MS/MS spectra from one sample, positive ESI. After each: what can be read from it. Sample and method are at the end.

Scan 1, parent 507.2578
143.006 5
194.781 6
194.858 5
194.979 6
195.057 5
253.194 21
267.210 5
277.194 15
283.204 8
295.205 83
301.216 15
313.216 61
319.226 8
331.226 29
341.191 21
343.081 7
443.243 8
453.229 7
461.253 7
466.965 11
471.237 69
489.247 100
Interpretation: Best ion formula, uncertain: C27H39O9+. It comes off at 7.2 min.
Peak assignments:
- 253.194 = C19H25+
- 267.210 = C20H27+
- 277.194 = C21H25+
- 283.204 = C20H27O+
- 295.205 = C21H27O+
- 301.216 = C20H29O2+
- 313.216 = C21H29O2+ (C6H10O7 lost)
- 319.226 = C20H31O3+ (C7H8O6 lost)
- 331.226 = C21H31O3+ (C6H8O6 lost)
- 443.243 = C26H35O6+ (CH2O2 + H2O lost)
- 461.253 = C26H37O7+ (CH2O2 lost)
- 471.237 = C27H35O7+ (2 H2O lost)
- 489.247 = C27H37O8+ (H2O lost)

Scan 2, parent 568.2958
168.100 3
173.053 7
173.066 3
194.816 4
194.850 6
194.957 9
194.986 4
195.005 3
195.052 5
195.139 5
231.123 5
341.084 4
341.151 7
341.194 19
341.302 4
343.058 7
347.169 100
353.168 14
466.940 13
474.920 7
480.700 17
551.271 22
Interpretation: No confident match or formula. It comes off at 8.8 min.

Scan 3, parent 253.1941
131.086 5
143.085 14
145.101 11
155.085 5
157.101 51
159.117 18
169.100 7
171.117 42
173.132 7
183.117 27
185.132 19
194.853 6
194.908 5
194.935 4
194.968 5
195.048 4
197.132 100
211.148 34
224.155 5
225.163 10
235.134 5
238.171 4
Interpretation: The ion is C19H25+. It comes off at 7.5 min.
Peak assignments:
- 131.086 = C10H11+ (C9H14 lost)
- 143.085 = C11H11+ (C8H14 lost)
- 145.101 = C11H13+ (C8H12 lost)
- 155.085 = C12H11+ (C7H14 lost)
- 157.101 = C12H13+ (C7H12 lost)
- 159.117 = C12H15+ (C7H10 lost)
- 169.100 = C13H13+ (C6H12 lost)
- 171.117 = C13H15+ (C6H10 lost)
- 173.132 = C13H17+ (C6H8 lost)
- 183.117 = C14H15+ (C5H10 lost)
- 185.132 = C14H17+ (C5H8 lost)
- 197.132 = C15H17+ (C4H8 lost)
- 211.148 = C16H19+ (C3H6 lost)
- 225.163 = C17H21+ (C2H4 lost)

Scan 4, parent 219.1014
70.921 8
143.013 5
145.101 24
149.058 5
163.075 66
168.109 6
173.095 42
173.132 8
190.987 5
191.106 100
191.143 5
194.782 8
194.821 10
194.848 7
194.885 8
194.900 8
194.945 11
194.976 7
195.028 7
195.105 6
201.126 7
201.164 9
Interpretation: The ion is C13H15O3+. It comes off at 8.2 min.
Candidates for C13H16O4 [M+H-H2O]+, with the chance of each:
- Ibuprofen carboxy acid, CC(Cc1ccc(C(C)C(=O)O)cc1)C(=O)O (0.24)
- other (0.76)
Peak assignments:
- 145.101 = C11H13+ (C2H2O3 lost)
- 163.075 = C10H11O2+ (C3H4O lost)
- 173.095 = C12H13O+ (CH2O2 lost)
- 191.106 = C12H15O2+ (CO lost)

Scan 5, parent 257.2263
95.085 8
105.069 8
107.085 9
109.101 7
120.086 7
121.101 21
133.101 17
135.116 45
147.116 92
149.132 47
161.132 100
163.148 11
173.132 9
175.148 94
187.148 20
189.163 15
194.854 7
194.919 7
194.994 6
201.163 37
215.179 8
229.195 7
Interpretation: The ion is C19H29+. It comes off at 8.5 min.
Candidates, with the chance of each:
- Androstane-3,17-diol, CC12CCC3C(CCC4CC(O)CCC43C)C1CCC2O as [M+H-2H2O]+ (0.16)
- CC12CCCC1C1CC=C3CC(O)CCC3(C)C1CC2 as [M+H-H2O]+ (0.09)
- CC12CCCC=C1CCC1C2CCC2(C)C(O)CCC12 as [M+H-H2O]+ (0.09)
- other (0.66)
Peak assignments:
- 95.085 = C7H11+ (C12H18 lost)
- 105.069 = C8H9+ (C11H20 lost)
- 107.085 = C8H11+ (C11H18 lost)
- 109.101 = C8H13+ (C11H16 lost)
- 121.101 = C9H13+ (C10H16 lost)
- 133.101 = C10H13+ (C9H16 lost)
- 135.116 = C10H15+ (C9H14 lost)
- 147.116 = C11H15+ (C8H14 lost)
- 149.132 = C11H17+ (C8H12 lost)
- 161.132 = C12H17+ (C7H12 lost)
- 163.148 = C12H19+ (C7H10 lost)
- 173.132 = C13H17+ (C6H12 lost)
- 175.148 = C13H19+ (C6H10 lost)
- 187.148 = C14H19+ (C5H10 lost)
- 189.163 = C14H21+ (C5H8 lost)
- 201.163 = C15H21+ (C4H8 lost)
- 215.179 = C16H23+ (C3H6 lost)
- 229.195 = C17H25+ (C2H4 lost)

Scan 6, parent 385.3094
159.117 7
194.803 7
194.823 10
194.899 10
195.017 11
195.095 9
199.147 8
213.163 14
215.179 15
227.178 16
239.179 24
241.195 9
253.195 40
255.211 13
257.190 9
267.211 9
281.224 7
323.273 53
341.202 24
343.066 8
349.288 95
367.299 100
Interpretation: Best ion formula, uncertain: C26H41O2+. It comes off at 8.3 min.
Peak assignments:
- 159.117 = C12H15+
- 199.147 = C15H19+ (C11H22O2 lost)
- 213.163 = C16H21+ (C10H20O2 lost)
- 215.179 = C16H23+ (C10H18O2 lost)
- 227.178 = C17H23+ (C9H18O2 lost)
- 239.179 = C18H23+ (C8H18O2 lost)
- 241.195 = C18H25+ (C8H16O2 lost)
- 253.195 = C19H25+ (C7H16O2 lost)
- 257.190 = C18H25O+ (C8H16O lost)
- 323.273 = C24H35+ (C2H6O2 lost)
- 349.288 = C26H37+ (2 H2O lost)
- 367.299 = C26H39O+ (H2O lost)

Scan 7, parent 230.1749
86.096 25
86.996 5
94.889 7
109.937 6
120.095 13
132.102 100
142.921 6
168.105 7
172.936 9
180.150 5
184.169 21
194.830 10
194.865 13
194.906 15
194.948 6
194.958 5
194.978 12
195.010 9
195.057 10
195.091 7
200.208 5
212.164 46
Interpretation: Likely formula C12H23NO3 ([M+H]+, ion C12H24NO3+). It comes off at 8.8 min.
Candidates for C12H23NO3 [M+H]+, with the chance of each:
- 2-(hexanoylamino)-3-methylpentanoic acid, CCCCCC(=O)NC(C(=O)O)C(C)CC (in silico) (0.14)
- other (0.86)
Peak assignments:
- 86.096 = C5H12N+ (C7H12O3 lost)
- 132.102 = C6H14NO2+ (C6H10O lost)
- 184.169 = C11H22NO+ (CH2O2 lost)
- 212.164 = C12H22NO2+ (H2O lost)

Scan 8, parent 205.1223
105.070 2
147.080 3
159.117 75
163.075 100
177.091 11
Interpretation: The ion is C13H17O2+. Class: Phenylpropanoic acids. It comes off at 7.4 min.
Peak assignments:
- 159.117 = C12H15+ (CH2O2 lost)
- 163.075 = C10H11O2+ (C3H6 lost)
- 177.091 = C11H13O2+ (C2H4 lost)

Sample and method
Sample origin: Homo sapiens
MS platform: LTQ Orbitrap
Time: 24 h
Material: urine
Method: positive ionization, DDA, LTQ Orbitrap
Treatment: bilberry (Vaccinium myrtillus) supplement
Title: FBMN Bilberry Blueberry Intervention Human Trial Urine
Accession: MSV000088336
